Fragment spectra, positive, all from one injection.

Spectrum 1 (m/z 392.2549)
high (>20%) at m/z 86.0960 [C5H12N+], 101.0709 [C4H9N2O+], 120.0807 [C8H10N+], 173.1289 [C8H17N2O2+], 178.0900, 185.1660 [C10H21N2O+], 194.1200.
mid (5-20%) at m/z 72.0800 [C4H10N+], 87.0993, 104.0532, 128.1057, 129.1023 [C6H13N2O+], 155.1172 [C8H15N2O+], 161.0663, 179.0934, 199.1814 [C11H23N2O+], 201.1200, 233.1640.
Assignment: C21H34N3O4+; most likely C21H33N3O4 as [M+H]+. No structure assigned. Retention time: 3.9 min.

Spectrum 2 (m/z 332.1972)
high (>20%) at m/z 159.0915 [C10H11N2+], 174.0917 [C11H12NO+], 216.1020 [C13H14NO2+].
mid (5-20%) at m/z 132.0800 [C9H10N+], 143.0725 [C10H9N+•], 144.0816 [C10H10N+], 172.1129 [C12H14N+], 217.1046, 233.1292 [C13H17N2O2+].
low (<5%) at m/z 72.0815 [C4H10N+], 127.0860, 130.0654 [C9H8N+], 146.0599 [C9H8NO+], 170.0613.
Assignment: C18H26N3O3+; most likely C18H25N3O3 as [M+H]+. No structure assigned. Retention time: 3.9 min.
Ranked candidates for C18H25N3O3 [M+H]+: CCOC(=O)C(Cc1c[nH]c2ccccc12)NC(=O)C(N)C(C)C (in silico), p=22%; not listed, p=78%

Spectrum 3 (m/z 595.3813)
high (>20%) at m/z 141.1021 [C7H13N2O+], 169.0978 [C8H13N2O2+], 183.1494 [C10H19N2O+], 211.1447 [C11H19N2O2+], 314.2081 [C15H28N3O4+], 595.3817 [precursor].
mid (5-20%) at m/z 70.0646 [C4H8N+], 86.0967 [C5H12N+], 170.1006, 184.1519, 212.1469, 217.1547 [C10H21N2O3+], 264.1719 [C14H22N3O2+], 282.1818 [C14H24N3O3+], 315.2106, 379.2339 [C19H31N4O4+], 427.2951 [C26H39N2O3+].
low (<5%) at m/z 464.3253.
Assignment: C29H51N6O7+; most likely C29H50N6O7 as [M+H]+. No structure assigned. Retention time: 3.9 min.

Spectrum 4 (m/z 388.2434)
high (>20%) at m/z 86.0968 [C5H12N+], 160.1343 [C8H18NO2+], 201.1232 [C9H17N2O3+].
mid (5-20%) at m/z 70.0645 [C4H8N+], 129.1035, 141.1039, 155.1207, 156.1028 [C8H14NO2+], 159.0878, 166.0879, 169.1333 [C9H17N2O+], 183.1124 [C9H15N2O2+], 202.1279, 216.1018, 229.1197, 275.1623 [C15H21N3O2+•].
low (<5%) at m/z 120.0821, 130.0644 [C9H8N+].
Assignment: C18H34N3O6+; most likely C18H33N3O6 as [M+H]+. No structure assigned. Likely class: Polypeptides. Retention time: 4.0 min.

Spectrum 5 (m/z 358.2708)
high (>20%) at m/z 72.0810 [C4H10N+], 86.0966 [C5H12N+], 146.1177 [C7H16NO2+], 160.1338 [C8H18NO2+], 171.1499 [C9H19N2O+], 185.1650 [C10H21N2O+].
mid (5-20%) at m/z 73.0847, 120.0804 [C8H10N+], 158.1174 [C8H16NO2+], 159.0929, 161.1362, 173.1320 [C13H17+], 186.1682, 199.1435 [C10H19N2O2+], 213.1597 [C11H21N2O2+], 245.1860 [C12H25N2O3+], 259.2031 [C13H27N2O3+], 311.0804.
Assignment: C18H36N3O4+; most likely C18H35N3O4 as [M+H]+. No structure assigned. Likely class: Polypeptides. Retention time: 4.0 min.
Ranked candidates for C18H35N3O4 [M+H]+: CCOC(=O)C(CC(C)C)NC(=O)C(NC(=O)C(N)C(C)C)C(C)C (in silico), p=7%; CCOC(=O)C(NC(=O)C(NC(=O)C(N)C(C)C)C(C)C)C(C)CC (in silico), p=3%; not listed, p=90%

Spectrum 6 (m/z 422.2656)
high (>20%) at m/z 120.0802 [C8H10N+], 136.0759 [C8H10NO+], 160.1332 [C8H18NO2+].
mid (5-20%) at m/z 86.0982, 130.0654 [C9H8N+], 137.0800, 234.1221, 235.1436 [C13H19N2O2+].
low (<5%) at m/z 129.1035, 161.0618, 175.0867 [C10H11N2O+], 217.0978 [C12H13N2O2+], 217.1426, 259.2004.
Assignment: C22H36N3O5+; most likely C22H35N3O5 as [M+H]+. No structure assigned. Retention time: 4.1 min.
Ranked candidates for C22H35N3O5 [M+H]+: CCOC(=O)C(CC(C)C)NC(=O)C(NC(=O)C(N)Cc1ccc(O)cc1)C(C)C (in silico), p=12%; not listed, p=88%

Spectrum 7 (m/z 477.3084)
high (>20%) at m/z 86.0972 [C5H12N+], 120.0806 [C8H10N+], 217.1542 [C10H21N2O3+], 219.1486 [C13H19N2O+], 233.1660 [C14H21N2O+], 261.1602 [C15H21N2O2+].
mid (5-20%) at m/z 72.0802 [C4H10N+], 118.0862 [C5H12NO2+], 121.0842, 143.1181 [C7H15N2O+], 159.0941, 215.1349, 216.1008 [C11H12N4O+•], 218.1579, 233.1298 [C13H17N2O2+], 234.1676, 247.1450 [C14H19N2O2+], 262.1632.
Assignment: The ion is C25H41N4O5+. Likely class: Polypeptides. Retention time: 4.1 min.

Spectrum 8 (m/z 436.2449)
high (>20%) at m/z 120.0808 [C8H10N+], 160.1338 [C8H18NO2+], 249.1245 [C13H17N2O3+].
mid (5-20%) at m/z 86.0960 [C5H12N+], 102.0547 [C4H8NO2+], 121.0834, 186.0937, 197.1283 [C10H17N2O2+], 271.1659 [C13H23N2O4+].
low (<5%) at m/z 84.0441, 103.0530, 159.0942, 198.1328, 225.1219, 250.1264, 277.1188 [C14H17N2O4+].
Assignment: C22H34N3O6+; most likely C22H33N3O6 as [M+H]+. No structure assigned. Retention time: 4.2 min.
Ranked candidates for C22H33N3O6 [M+H]+: CCOC(=O)C(CC(C)C)NC(=O)C(CCC(=O)O)NC(=O)C(N)Cc1ccccc1 (in silico), p=12%; not listed, p=88%

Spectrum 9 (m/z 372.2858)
high (>20%) at m/z 86.0964 [C5H12N+], 160.1338 [C8H18NO2+], 185.1656 [C10H21N2O+].
mid (5-20%) at m/z 72.0817 [C4H10N+], 161.1356, 186.1679, 213.1612, 259.2020 [C13H27N2O3+].
low (<5%) at m/z 87.0968.
Assignment: C19H38N3O4+; most likely C19H37N3O4 as [M+H]+. No structure assigned. Likely class: Polypeptides. Retention time: 4.2 min.

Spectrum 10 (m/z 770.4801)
high (>20%) at m/z 473.2767 [C25H37N4O5+], 474.2793.
mid (5-20%) at m/z 171.1480, 199.1432, 376.2228 [C20H30N3O4+], 475.2842, 770.4799 [precursor].
low (<5%) at m/z 120.0812, 245.1319 [C19H17+], 279.1671 [C10H23N4O5+], 296.2022, 342.1836, 377.2221, 572.3486.
Assignment: C40H64N7O8+; most likely C40H63N7O8 as [M+H]+. No structure assigned. Retention time: 4.4 min.
Ranked candidates for C40H63N7O8 [M+H]+: CC(C)CC(NC(=O)C(Cc1ccccc1)NC(=O)C1CCCN1C(=O)C1CCCN1C(=O)C(NC(=O)C(NC(=O)C(N)C(C)C)C(C)C)C(C)C)C(=O)O (in silico), p=15%; not listed, p=85%

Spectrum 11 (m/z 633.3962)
high (>20%) at m/z 120.0806 [C8H10N+], 171.1136 [C8H15N2O2+], 318.1824 [C17H24N3O3+], 319.1852, 403.2720 [C22H35N4O3+].
mid (5-20%) at m/z 86.0970 [C5H12N+], 121.0855, 129.1019 [C6H13N2O+], 185.1655 [C10H21N2O+], 203.1414 [C12H17N3+•], 213.1611, 233.1662, 273.1581, 290.1876 [C16H24N3O2+], 389.2551, 417.2485 [C22H33N4O4+], 431.2708, 530.3233 [C29H44N3O6+].
Assignment: C32H53N6O7+; most likely C32H52N6O7 as [M+H]+. No structure assigned. Retention time: 4.4 min.

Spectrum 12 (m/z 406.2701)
high (>20%) at m/z 86.0969 [C5H12N+], 120.0812 [C8H10N+], 185.1645 [C10H21N2O+], 194.1174 [C11H16NO2+].
mid (5-20%) at m/z 72.0814 [C4H10N+], 121.0844, 172.1176, 195.1210, 217.1356.
low (<5%) at m/z 87.0999, 104.0547, 122.0873, 135.0813, 149.0107, 160.1331 [C8H18NO2+], 213.1613.
Assignment: C22H36N3O4+; most likely C22H35N3O4 as [M+H]+. No structure assigned. Retention time: 4.4 min.
Ranked candidates for C22H35N3O4 [M+H]+: CCOC(=O)C(Cc1ccccc1)NC(=O)C(NC(=O)C(N)CC(C)C)C(C)C (in silico), p=16%; CCOC(=O)C(Cc1ccccc1)NC(=O)C(NC(=O)C(N)C(C)CC)C(C)C (in silico), p=5%; not listed, p=79%

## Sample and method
Source given for the study: food metagenome
MS platform: maXis
Preparation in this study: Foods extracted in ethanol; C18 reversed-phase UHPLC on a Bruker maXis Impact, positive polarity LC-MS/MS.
This injection: dose: 10x dilution; extract: ethanol; method: C18 RP-UHPLC, positive mode, maXis Impact; material: food
Title: FOOD Project - Plate 1
